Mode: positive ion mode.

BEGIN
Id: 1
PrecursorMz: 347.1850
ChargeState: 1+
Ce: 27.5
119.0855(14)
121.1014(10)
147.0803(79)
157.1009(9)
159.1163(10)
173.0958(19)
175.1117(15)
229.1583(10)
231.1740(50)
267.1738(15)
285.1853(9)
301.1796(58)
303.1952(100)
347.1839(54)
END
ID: Ion formula C20H27O5+; adduct and structure open.
Fragment ions: 119.0855 C9H11+; 121.1014 C9H13+; 147.0803 C10H11O+; 157.1009 C12H13+; 159.1163 C12H15+; 173.0958 C12H13O+; 175.1117 C12H15O+; 229.1583 C16H21O+; 231.1740 C16H23O+; 267.1738 C19H23O+; 285.1853 C19H25O2+; 301.1796 C19H25O3+; 303.1952 C19H27O3+; 347.1839 C20H27O5+ precursor

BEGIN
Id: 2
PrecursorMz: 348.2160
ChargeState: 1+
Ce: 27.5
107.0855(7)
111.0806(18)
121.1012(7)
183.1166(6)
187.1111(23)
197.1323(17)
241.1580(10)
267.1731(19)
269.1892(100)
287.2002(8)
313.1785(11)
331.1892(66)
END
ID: Ion C20H30NO4+, likely [M+NH4]+ of C20H26O4; structure open.
Fragment ions: 107.0855 C8H11+; 111.0806 C7H11O+; 121.1012 C9H13+; 183.1166 C14H15+; 187.1111 C13H15O+; 197.1323 C15H17+; 241.1580 C17H21O+; 269.1892 C19H25O+; 287.2002 C19H27O2+; 331.1892 C20H27O4+

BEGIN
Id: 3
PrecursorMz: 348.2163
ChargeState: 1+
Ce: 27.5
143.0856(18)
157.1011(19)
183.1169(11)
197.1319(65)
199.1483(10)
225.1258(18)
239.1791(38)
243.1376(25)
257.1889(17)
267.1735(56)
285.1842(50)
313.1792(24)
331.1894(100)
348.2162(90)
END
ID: Ion C20H30NO4+, likely [M+NH4]+ of C20H26O4; structure open.
Fragment ions: 143.0856 C11H11+; 157.1011 C12H13+; 183.1169 C14H15+; 197.1319 C15H17+; 199.1483 C15H19+; 239.1791 C18H23+; 243.1376 C16H19O2+; 267.1735 C19H23O+; 285.1842 C19H25O2+; 313.1792 C20H25O3+; 331.1894 C20H27O4+; 348.2162 C20H30NO4+ precursor

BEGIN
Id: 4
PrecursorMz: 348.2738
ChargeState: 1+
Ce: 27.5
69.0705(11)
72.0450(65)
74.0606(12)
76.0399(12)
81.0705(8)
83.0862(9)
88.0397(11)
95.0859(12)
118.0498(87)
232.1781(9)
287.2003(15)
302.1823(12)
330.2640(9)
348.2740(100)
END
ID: Ion formula C18H38NO5+; adduct and structure open. Class: Carboxylic acids and derivatives.
Fragment ions: 69.0705 C5H9+; 72.0450 C3H6NO+; 74.0606 C3H8NO+; 76.0399 C2H6NO2+; 81.0705 C6H9+; 83.0862 C6H11+; 88.0397 C3H6NO2+; 95.0859 C7H11+; 118.0498 C4H8NO3+; 330.2640 C18H36NO4+; 348.2740 C18H38NO5+ precursor

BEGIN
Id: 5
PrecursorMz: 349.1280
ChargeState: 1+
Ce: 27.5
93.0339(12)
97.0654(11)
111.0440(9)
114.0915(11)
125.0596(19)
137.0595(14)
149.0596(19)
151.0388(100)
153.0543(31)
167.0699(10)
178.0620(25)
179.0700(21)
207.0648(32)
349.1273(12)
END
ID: Ion formula C18H21O7+; adduct and structure open.
Fragment ions: 93.0339 C6H5O+; 97.0654 C6H9O+; 111.0440 C6H7O2+; 125.0596 C7H9O2+; 137.0595 C8H9O2+; 149.0596 C9H9O2+; 151.0388 C8H7O3+; 153.0543 C8H9O3+; 167.0699 C9H11O3+; 178.0620 C10H10O3+•; 179.0700 C10H11O3+; 207.0648 C11H11O4+; 349.1273 C18H21O7+ precursor

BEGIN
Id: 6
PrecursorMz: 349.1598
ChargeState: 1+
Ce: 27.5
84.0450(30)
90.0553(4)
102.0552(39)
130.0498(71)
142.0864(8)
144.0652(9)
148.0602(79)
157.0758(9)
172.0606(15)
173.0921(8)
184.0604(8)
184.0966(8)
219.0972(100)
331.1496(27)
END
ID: Ion C14H25N2O8+, likely [M+H]+ of C14H24N2O8; structure open. Class: Peptidomimetics.
Chance of each structure for C14H24N2O8 [M+H]+: CC(C)(CO)C(O)C(=O)NCCC(=O)NC(CCC(=O)O)C(=O)O (in silico): 0.24; something else: 0.76
Fragment ions: 84.0450 C4H6NO+; 90.0553 C3H8NO2+; 102.0552 C4H8NO2+; 130.0498 C5H8NO3+; 142.0864 C7H12NO2+; 144.0652 C6H10NO3+; 148.0602 C5H10NO4+; 157.0758 C10H9N2+; 172.0606 C7H10NO4+; 173.0921 C7H13N2O3+; 184.0604 C8H10NO4+; 184.0966 C9H14NO3+; 219.0972 C8H15N2O5+; 331.1496 C14H23N2O7+

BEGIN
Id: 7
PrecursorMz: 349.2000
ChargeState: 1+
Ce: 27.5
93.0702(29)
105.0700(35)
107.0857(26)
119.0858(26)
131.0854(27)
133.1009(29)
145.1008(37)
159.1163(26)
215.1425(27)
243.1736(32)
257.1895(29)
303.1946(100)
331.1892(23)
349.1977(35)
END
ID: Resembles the [M+H-H2O]+ spectrum of 7-hydroxy-1,4a-dimethyl-9-oxo-7-propan-2-yl-2,3,4,4b,5,6,10,10a-octahydrophenanthrene-1-carboxylic acid (CC(C)C1(O)C=C2C(=O)CC3C(C)(C(=O)O)CCCC3(C)C2CC1, m/z 317.2111); the precursor differs by +O2. That gives C20H29O5+. The formula is firmer than the structure.
Fragment ions: 93.0702 C7H9+; 105.0700 C8H9+; 107.0857 C8H11+; 119.0858 C9H11+; 131.0854 C10H11+; 133.1009 C10H13+; 145.1008 C11H13+; 159.1163 C12H15+; 215.1425 C15H19O+; 303.1946 C19H27O3+; 331.1892 C20H27O4+; 349.1977 C20H29O5+ precursor

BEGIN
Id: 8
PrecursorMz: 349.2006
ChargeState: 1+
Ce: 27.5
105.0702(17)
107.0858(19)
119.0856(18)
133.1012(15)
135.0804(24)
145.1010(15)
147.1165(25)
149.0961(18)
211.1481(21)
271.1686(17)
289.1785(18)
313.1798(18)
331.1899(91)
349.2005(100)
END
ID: Ion C20H29O5+, likely [M+H]+ of C20H28O5; structure open.
Fragment ions: 105.0702 C8H9+; 107.0858 C8H11+; 119.0856 C9H11+; 133.1012 C10H13+; 135.0804 C9H11O+; 145.1010 C11H13+; 147.1165 C11H15+; 149.0961 C10H13O+; 211.1481 C16H19+; 271.1686 C18H23O2+; 313.1798 C20H25O3+; 331.1899 C20H27O4+; 349.2005 C20H29O5+ precursor

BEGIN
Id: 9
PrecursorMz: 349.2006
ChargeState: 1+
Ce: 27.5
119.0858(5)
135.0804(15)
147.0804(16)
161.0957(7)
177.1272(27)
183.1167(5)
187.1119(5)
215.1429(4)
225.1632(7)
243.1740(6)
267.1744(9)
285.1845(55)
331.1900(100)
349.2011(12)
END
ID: Ion formula C20H29O5+; adduct and structure open.
Fragment ions: 119.0858 C9H11+; 135.0804 C9H11O+; 147.0804 C10H11O+; 161.0957 C11H13O+; 177.1272 C12H17O+; 183.1167 C14H15+; 187.1119 C13H15O+; 215.1429 C15H19O+; 225.1632 C17H21+; 243.1740 C17H23O+; 267.1744 C19H23O+; 285.1845 C19H25O2+; 331.1900 C20H27O4+; 349.2011 C20H29O5+ precursor

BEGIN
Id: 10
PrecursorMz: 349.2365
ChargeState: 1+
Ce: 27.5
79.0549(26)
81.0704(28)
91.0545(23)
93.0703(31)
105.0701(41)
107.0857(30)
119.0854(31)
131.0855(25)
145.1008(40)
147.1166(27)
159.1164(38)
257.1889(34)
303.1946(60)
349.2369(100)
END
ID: Ion formula C21H33O4+; adduct and structure open.
Fragment ions: 79.0549 C6H7+; 81.0704 C6H9+; 91.0545 C7H7+; 93.0703 C7H9+; 105.0701 C8H9+; 107.0857 C8H11+; 119.0854 C9H11+; 131.0855 C10H11+; 145.1008 C11H13+; 147.1166 C11H15+; 159.1164 C12H15+; 303.1946 C19H27O3+; 349.2369 C21H33O4+ precursor

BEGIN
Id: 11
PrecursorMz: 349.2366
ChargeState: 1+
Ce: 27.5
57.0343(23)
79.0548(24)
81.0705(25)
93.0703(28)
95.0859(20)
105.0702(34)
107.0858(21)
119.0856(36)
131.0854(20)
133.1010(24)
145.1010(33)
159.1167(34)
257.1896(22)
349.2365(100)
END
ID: Ion formula C21H33O4+; adduct and structure open.
Fragment ions: 57.0343 C3H5O+; 79.0548 C6H7+; 81.0705 C6H9+; 93.0703 C7H9+; 95.0859 C7H11+; 105.0702 C8H9+; 107.0858 C8H11+; 119.0856 C9H11+; 131.0854 C10H11+; 133.1010 C10H13+; 145.1010 C11H13+; 159.1167 C12H15+; 257.1896 C18H25O+; 349.2365 C21H33O4+ precursor

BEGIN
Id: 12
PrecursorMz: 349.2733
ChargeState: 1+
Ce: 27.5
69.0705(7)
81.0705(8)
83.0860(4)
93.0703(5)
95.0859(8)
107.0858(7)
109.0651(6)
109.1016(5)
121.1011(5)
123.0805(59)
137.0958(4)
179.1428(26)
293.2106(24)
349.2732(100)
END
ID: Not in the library, but it fragments like FA 18:3 methyl ester offset by +56.0262 = +C3H4O. Ion C22H37O3+, neutral C22H36O3. The link is tentative.
Fragment ions: 69.0705 C5H9+; 81.0705 C6H9+; 83.0860 C6H11+; 93.0703 C7H9+; 95.0859 C7H11+; 107.0858 C8H11+; 109.1016 C8H13+; 121.1011 C9H13+; 123.0805 C8H11O+; 137.0958 C9H13O+; 179.1428 C12H19O+; 293.2106 C18H29O3+; 349.2732 C22H37O3+ precursor

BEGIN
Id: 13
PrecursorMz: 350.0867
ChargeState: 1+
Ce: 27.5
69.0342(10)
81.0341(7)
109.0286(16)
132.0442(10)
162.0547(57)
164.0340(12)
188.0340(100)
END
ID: Ion formula probably C16H16NO8+.
Fragment ions: 69.0342 C4H5O+; 81.0341 C5H5O+; 109.0286 C6H5O2+; 132.0442 C8H6NO+; 162.0547 C9H8NO2+; 164.0340 C8H6NO3+; 188.0340 C10H6NO3+

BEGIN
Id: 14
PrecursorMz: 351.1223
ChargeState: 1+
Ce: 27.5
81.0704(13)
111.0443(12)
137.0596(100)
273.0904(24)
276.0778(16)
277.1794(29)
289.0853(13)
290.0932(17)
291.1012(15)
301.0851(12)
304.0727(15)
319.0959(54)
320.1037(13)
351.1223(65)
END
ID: Ion formula probably C21H19O5+.
Fragment ions: 81.0704 C6H9+; 111.0443 C6H7O2+; 137.0596 C8H9O2+; 273.0904 C19H13O2+; 276.0778 C18H12O3+•; 289.0853 C19H13O3+; 290.0932 C19H14O3+•; 291.1012 C19H15O3+; 301.0851 C20H13O3+; 304.0727 C19H12O4+•; 319.0959 C20H15O4+; 320.1037 C20H16O4+•; 351.1223 C21H19O5+ precursor

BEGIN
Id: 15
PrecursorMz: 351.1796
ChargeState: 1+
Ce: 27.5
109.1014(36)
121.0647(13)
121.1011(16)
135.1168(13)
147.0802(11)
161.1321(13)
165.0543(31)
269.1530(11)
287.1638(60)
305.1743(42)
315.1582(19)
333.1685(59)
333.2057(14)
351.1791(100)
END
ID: Ion C19H27O6+, likely [M+H]+ of C19H26O6; structure open.
Fragment ions: 109.1014 C8H13+; 121.0647 C8H9O+; 121.1011 C9H13+; 135.1168 C10H15+; 147.0802 C10H11O+; 161.1321 C12H17+; 165.0543 C9H9O3+; 269.1530 C18H21O2+; 287.1638 C18H23O3+; 305.1743 C18H25O4+; 315.1582 C19H23O4+; 333.1685 C19H25O5+; 351.1791 C19H27O6+ precursor

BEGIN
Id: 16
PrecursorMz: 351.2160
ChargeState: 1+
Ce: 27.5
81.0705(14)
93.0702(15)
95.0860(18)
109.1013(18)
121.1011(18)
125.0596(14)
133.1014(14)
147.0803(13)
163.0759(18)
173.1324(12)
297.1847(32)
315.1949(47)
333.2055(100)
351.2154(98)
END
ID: Ion C20H31O5+, likely [M+H]+ of C20H30O5; structure open.
Chance of each structure for C20H30O5 [M+H]+: CC1C2=CC(=O)OC2(O)CC2C1C(O)CC1C(C)(CO)CCCC21C: 0.32; something else: 0.68
Fragment ions: 81.0705 C6H9+; 93.0702 C7H9+; 95.0860 C7H11+; 109.1013 C8H13+; 121.1011 C9H13+; 125.0596 C7H9O2+; 133.1014 C10H13+; 147.0803 C10H11O+; 163.0759 C10H11O2+; 173.1324 C13H17+; 297.1847 C20H25O2+; 315.1949 C20H27O3+; 333.2055 C20H29O4+; 351.2154 C20H31O5+ precursor

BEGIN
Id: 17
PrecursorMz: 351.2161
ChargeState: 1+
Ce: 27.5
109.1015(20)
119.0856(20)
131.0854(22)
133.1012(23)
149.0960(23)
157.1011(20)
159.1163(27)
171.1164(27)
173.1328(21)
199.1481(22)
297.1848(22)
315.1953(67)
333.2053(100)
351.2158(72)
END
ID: Ion C20H31O5+, likely [M+H]+ of C20H30O5; structure open.
Chance of each structure for C20H30O5 [M+H]+: CC1C2=CC(=O)OC2(O)CC2C1C(O)CC1C(C)(CO)CCCC21C: 0.25; something else: 0.75
Fragment ions: 109.1015 C8H13+; 119.0856 C9H11+; 131.0854 C10H11+; 133.1012 C10H13+; 149.0960 C10H13O+; 157.1011 C12H13+; 159.1163 C12H15+; 171.1164 C13H15+; 173.1328 C13H17+; 199.1481 C15H19+; 297.1848 C20H25O2+; 315.1953 C20H27O3+; 333.2053 C20H29O4+; 351.2158 C20H31O5+ precursor

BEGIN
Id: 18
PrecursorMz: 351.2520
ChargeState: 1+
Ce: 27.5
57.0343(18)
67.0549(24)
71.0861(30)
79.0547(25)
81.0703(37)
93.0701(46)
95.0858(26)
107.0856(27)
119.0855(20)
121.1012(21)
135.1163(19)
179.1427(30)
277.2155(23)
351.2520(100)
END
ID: Ion formula C21H35O4+; adduct and structure open.
Fragment ions: 57.0343 C3H5O+; 67.0549 C5H7+; 71.0861 C5H11+; 79.0547 C6H7+; 81.0703 C6H9+; 93.0701 C7H9+; 95.0858 C7H11+; 107.0856 C8H11+; 119.0855 C9H11+; 121.1012 C9H13+; 135.1163 C10H15+; 179.1427 C12H19O+; 277.2155 C18H29O2+; 351.2520 C21H35O4+ precursor

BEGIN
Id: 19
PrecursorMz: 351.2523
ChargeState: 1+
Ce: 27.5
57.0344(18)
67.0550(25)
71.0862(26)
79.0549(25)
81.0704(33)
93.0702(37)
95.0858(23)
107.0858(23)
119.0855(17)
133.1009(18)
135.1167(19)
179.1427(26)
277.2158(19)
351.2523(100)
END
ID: Ion formula C21H35O4+; adduct and structure open.
Fragment ions: 57.0344 C3H5O+; 67.0550 C5H7+; 71.0862 C5H11+; 79.0549 C6H7+; 81.0704 C6H9+; 93.0702 C7H9+; 95.0858 C7H11+; 107.0858 C8H11+; 119.0855 C9H11+; 133.1009 C10H13+; 135.1167 C10H15+; 179.1427 C12H19O+; 277.2158 C18H29O2+; 351.2523 C21H35O4+ precursor

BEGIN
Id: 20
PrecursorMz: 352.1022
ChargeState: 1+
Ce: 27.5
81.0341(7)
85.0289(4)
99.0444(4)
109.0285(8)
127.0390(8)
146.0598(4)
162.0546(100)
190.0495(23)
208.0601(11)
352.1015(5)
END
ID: Level 4: C16H18NO8+.
Fragment ions: 81.0341 C5H5O+; 85.0289 C4H5O2+; 99.0444 C5H7O2+; 109.0285 C6H5O2+; 127.0390 C6H7O3+; 146.0598 C9H8NO+; 162.0546 C9H8NO2+; 190.0495 C10H8NO3+; 208.0601 C10H10NO4+; 352.1015 C16H18NO8+ precursor

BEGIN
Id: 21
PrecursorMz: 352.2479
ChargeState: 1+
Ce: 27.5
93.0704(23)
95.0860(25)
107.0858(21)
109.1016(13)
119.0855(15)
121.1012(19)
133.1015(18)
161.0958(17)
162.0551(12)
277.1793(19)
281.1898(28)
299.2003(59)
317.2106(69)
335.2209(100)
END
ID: Ion C20H34NO4+, likely [M+NH4]+ of C20H30O4; structure open.
Fragment ions: 93.0704 C7H9+; 95.0860 C7H11+; 107.0858 C8H11+; 109.1016 C8H13+; 119.0855 C9H11+; 121.1012 C9H13+; 133.1015 C10H13+; 161.0958 C11H13O+; 162.0551 C9H8NO2+; 277.1793 C17H25O3+; 281.1898 C20H25O+; 299.2003 C20H27O2+; 317.2106 C20H29O3+; 335.2209 C20H31O4+

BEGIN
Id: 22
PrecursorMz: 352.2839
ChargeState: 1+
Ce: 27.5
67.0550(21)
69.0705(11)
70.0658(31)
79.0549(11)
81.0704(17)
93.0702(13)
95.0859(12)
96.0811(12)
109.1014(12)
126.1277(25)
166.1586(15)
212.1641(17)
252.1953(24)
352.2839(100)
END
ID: Ion formula C21H38NO3+; adduct and structure open.
Fragment ions: 67.0550 C5H7+; 69.0705 C5H9+; 70.0658 C4H8N+; 79.0549 C6H7+; 81.0704 C6H9+; 93.0702 C7H9+; 95.0859 C7H11+; 96.0811 C6H10N+; 109.1014 C8H13+; 126.1277 C8H16N+; 166.1586 C11H20N+; 212.1641 C12H22NO2+; 252.1953 C15H26NO2+; 352.2839 C21H38NO3+ precursor

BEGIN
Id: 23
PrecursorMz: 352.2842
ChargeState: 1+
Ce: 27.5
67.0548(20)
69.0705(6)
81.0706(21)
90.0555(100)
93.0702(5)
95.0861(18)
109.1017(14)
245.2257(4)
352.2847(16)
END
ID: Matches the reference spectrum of FA 18:2 amide of alanine: C21H37NO3, ion [M+H]+. The chain is known only by its carbons and double bonds. (N-acyl amide).
Fragment ions: 67.0548 C5H7+; 69.0705 C5H9+; 81.0706 C6H9+; 90.0555 C3H8NO2+; 93.0702 C7H9+; 95.0861 C7H11+; 109.1017 C8H13+; 245.2257 C18H29+; 352.2847 C21H38NO3+ precursor

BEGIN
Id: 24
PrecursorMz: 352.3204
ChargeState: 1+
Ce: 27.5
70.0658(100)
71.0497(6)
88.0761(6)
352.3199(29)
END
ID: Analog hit: FA 18:1 amide of gamma-aminobutyric acid | [M+H]+ | delta -15.9949 | -O. Likely C22H41NO2, observed as [M+H]+. Most simply one oxygen fewer (a deoxy form), position undetermined. The link is tentative.
Fragment ions: 70.0658 C4H8N+; 71.0497 C4H7O+; 88.0761 C4H10NO+; 352.3199 C22H42NO2+ precursor

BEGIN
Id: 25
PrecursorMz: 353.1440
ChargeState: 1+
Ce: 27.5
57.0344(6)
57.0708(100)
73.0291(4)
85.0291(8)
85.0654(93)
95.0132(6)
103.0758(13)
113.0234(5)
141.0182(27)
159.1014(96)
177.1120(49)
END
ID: Ion C14H25O10+, likely [M+H]+ of C14H24O10; structure open.
Fragment ions: 57.0344 C3H5O+; 57.0708 C4H9+; 73.0291 C3H5O2+; 85.0291 C4H5O2+; 85.0654 C5H9O+; 95.0132 C5H3O2+; 103.0758 C5H11O2+; 113.0234 C5H5O3+; 141.0182 C6H5O4+; 159.1014 C8H15O3+; 177.1120 C8H17O4+

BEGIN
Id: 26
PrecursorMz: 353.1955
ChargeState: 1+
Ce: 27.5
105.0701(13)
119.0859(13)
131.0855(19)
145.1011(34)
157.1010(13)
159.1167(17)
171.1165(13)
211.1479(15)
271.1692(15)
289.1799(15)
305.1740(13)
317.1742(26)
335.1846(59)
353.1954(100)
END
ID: Ion C19H29O6+, likely [M+H]+ of C19H28O6; structure open.
Fragment ions: 105.0701 C8H9+; 119.0859 C9H11+; 131.0855 C10H11+; 145.1011 C11H13+; 157.1010 C12H13+; 159.1167 C12H15+; 171.1165 C13H15+; 211.1479 C16H19+; 271.1692 C18H23O2+; 289.1799 C18H25O3+; 305.1740 C18H25O4+; 317.1742 C19H25O4+; 335.1846 C19H27O5+; 353.1954 C19H29O6+ precursor

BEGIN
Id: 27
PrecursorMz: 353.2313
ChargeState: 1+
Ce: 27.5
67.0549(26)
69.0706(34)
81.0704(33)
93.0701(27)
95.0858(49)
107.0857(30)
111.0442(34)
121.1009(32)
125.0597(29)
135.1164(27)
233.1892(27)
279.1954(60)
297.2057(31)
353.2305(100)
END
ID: Ion formula C20H33O5+; adduct and structure open.
Fragment ions: 67.0549 C5H7+; 69.0706 C5H9+; 81.0704 C6H9+; 93.0701 C7H9+; 95.0858 C7H11+; 107.0857 C8H11+; 111.0442 C6H7O2+; 121.1009 C9H13+; 125.0597 C7H9O2+; 135.1164 C10H15+; 233.1892 C16H25O+; 279.1954 C17H27O3+; 297.2057 C17H29O4+; 353.2305 C20H33O5+ precursor

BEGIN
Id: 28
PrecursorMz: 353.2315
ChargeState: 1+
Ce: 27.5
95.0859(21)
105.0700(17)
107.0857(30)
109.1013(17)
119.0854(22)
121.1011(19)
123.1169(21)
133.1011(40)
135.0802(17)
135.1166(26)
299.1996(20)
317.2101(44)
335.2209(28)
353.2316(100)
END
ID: Ion C20H33O5+, likely [M+H]+ of C20H32O5; structure open.
Chance of each structure for C20H32O5 [M+H]+: Botryotin G, CC1(O)CC2(O)CC(=O)C3C(C)(C)C(O)CCC3(C)C23CCC1C3O: 0.09; CC1CC(=O)C2C(C)(C)C(O)CCC2(C)C12CCC1(CCOC1O)O2: 0.03; something else: 0.88
Fragment ions: 95.0859 C7H11+; 105.0700 C8H9+; 107.0857 C8H11+; 109.1013 C8H13+; 119.0854 C9H11+; 121.1011 C9H13+; 123.1169 C9H15+; 133.1011 C10H13+; 135.0802 C9H11O+; 135.1166 C10H15+; 299.1996 C20H27O2+; 317.2101 C20H29O3+; 335.2209 C20H31O4+; 353.2316 C20H33O5+ precursor

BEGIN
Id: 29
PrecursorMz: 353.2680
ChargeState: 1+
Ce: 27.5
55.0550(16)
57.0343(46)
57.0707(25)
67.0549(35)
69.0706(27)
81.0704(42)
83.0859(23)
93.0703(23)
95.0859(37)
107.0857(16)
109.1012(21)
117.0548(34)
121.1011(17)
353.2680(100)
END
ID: Ion formula C21H37O4+; adduct and structure open.
Fragment ions: 55.0550 C4H7+; 57.0343 C3H5O+; 57.0707 C4H9+; 67.0549 C5H7+; 69.0706 C5H9+; 81.0704 C6H9+; 83.0859 C6H11+; 93.0703 C7H9+; 95.0859 C7H11+; 107.0857 C8H11+; 109.1012 C8H13+; 117.0548 C5H9O3+; 121.1011 C9H13+; 353.2680 C21H37O4+ precursor

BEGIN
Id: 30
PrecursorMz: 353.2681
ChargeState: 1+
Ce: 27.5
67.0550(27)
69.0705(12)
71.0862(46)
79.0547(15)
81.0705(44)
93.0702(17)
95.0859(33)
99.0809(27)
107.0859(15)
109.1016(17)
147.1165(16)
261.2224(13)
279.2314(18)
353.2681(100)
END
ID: Ion formula C21H37O4+; adduct and structure open.
Fragment ions: 67.0550 C5H7+; 69.0705 C5H9+; 71.0862 C5H11+; 79.0547 C6H7+; 81.0705 C6H9+; 93.0702 C7H9+; 95.0859 C7H11+; 99.0809 C6H11O+; 107.0859 C8H11+; 109.1016 C8H13+; 147.1165 C11H15+; 261.2224 C18H29O+; 279.2314 C18H31O2+; 353.2681 C21H37O4+ precursor

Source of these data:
Species named by the depositors: Oryza sativa
MS platform: Q Exactive
Dataset: Reference metabolome of Oryza sativa, several tissues, redundant spectra removed
